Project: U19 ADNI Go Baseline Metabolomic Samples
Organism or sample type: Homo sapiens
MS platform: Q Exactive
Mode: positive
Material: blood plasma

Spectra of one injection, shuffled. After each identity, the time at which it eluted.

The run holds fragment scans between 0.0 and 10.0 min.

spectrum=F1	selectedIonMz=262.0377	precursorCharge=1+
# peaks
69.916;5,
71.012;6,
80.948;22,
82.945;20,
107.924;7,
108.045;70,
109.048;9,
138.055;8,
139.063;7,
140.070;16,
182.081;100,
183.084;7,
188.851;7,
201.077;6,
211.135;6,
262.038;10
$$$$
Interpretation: Fragment formulas: 182.081 C9H12NO3+, 140.070 C7H10NO2+, 138.055 C7H8NO2+, 108.045 C6H6NO+. Likely formula C9H11NO6S ([M+H]+, ion C9H12NO6S+). It comes off at 0.62 min.
Candidates for C9H11NO6S [M+H]+, with the chance of each: (4-acetamido-2-methoxyphenyl) hydrogen sulfate, COc1cc(NC(C)=O)ccc1OS(=O)(=O)O: 28%; COc1ccc(NC(C)=O)cc1OS(=O)(=O)O (in silico): 15%; none of these: 57%

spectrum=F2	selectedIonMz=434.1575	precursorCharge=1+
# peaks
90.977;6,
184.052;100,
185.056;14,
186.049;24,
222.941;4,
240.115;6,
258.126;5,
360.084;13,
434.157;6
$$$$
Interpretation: Peaks explained: 360.084 C15H19ClNO7+, 258.126 C13H21ClNO2+, 240.115 C13H19ClNO+, 184.052 C9H11ClNO+. Likely formula C19H28ClNO8 ([M+H]+, ion C19H29ClNO8+). It comes off at 1.37 min.

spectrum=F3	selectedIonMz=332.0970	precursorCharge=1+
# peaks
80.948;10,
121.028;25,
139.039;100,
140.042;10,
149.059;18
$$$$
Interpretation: Assigned ions: 149.059 C9H9O2+, 139.039 C7H7O3+, 121.028 C7H5O2+. Likely formula C13H14O9 ([M+NH4]+, ion C13H18NO9+). It comes off at 1.55 min.
Candidates for C13H14O9 [M+NH4]+, with the chance of each: 1-Salicylate glucuronide, O=C(O)c1ccccc1OC1OC(C(=O)O)C(O)C(O)C1O: 24%; Salicylacyl glucuronide, O=C(OC1OC(C(=O)O)C(O)C(O)C1O)c1ccccc1O: 13%; O=C(O)c1ccc(OC2OC(C(=O)O)C(O)C(O)C2O)cc1: 5%; none of these: 58%

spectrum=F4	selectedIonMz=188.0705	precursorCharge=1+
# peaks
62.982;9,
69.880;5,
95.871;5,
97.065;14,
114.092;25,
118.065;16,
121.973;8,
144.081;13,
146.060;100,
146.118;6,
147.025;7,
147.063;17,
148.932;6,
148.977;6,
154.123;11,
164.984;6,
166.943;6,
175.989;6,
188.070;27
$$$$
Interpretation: Main product ions: 146.060 C9H8NO+, 144.081 C10H10N+, 118.065 C8H8N+. The ion is C11H10NO2+. It comes off at 1.45 min.

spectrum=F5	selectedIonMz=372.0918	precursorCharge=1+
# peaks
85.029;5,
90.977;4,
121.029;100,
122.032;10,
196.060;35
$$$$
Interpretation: Likely formula C15H17NO10 ([M+H]+, ion C15H18NO10+). This ion alone may not settle the call. It comes off at 1.04 min.

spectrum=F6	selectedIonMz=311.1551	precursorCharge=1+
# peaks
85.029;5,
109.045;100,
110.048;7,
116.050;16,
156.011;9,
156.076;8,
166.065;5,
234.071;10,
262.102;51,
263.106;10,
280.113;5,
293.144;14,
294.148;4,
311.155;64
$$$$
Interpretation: Fragments: 293.144 C19H18FN2+, 262.102 C18H13FN+, 234.071 C16H9FN+, 109.045 C7H6F+. Formula C19H19FN2O, ion [M+H]+. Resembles N-desmethyl-citalopram (CNCCCC1(c2ccc(F)cc2)OCc2cc(C#N)ccc21) but not peak for peak; possibly an isomer. It comes off at 3.46 min.
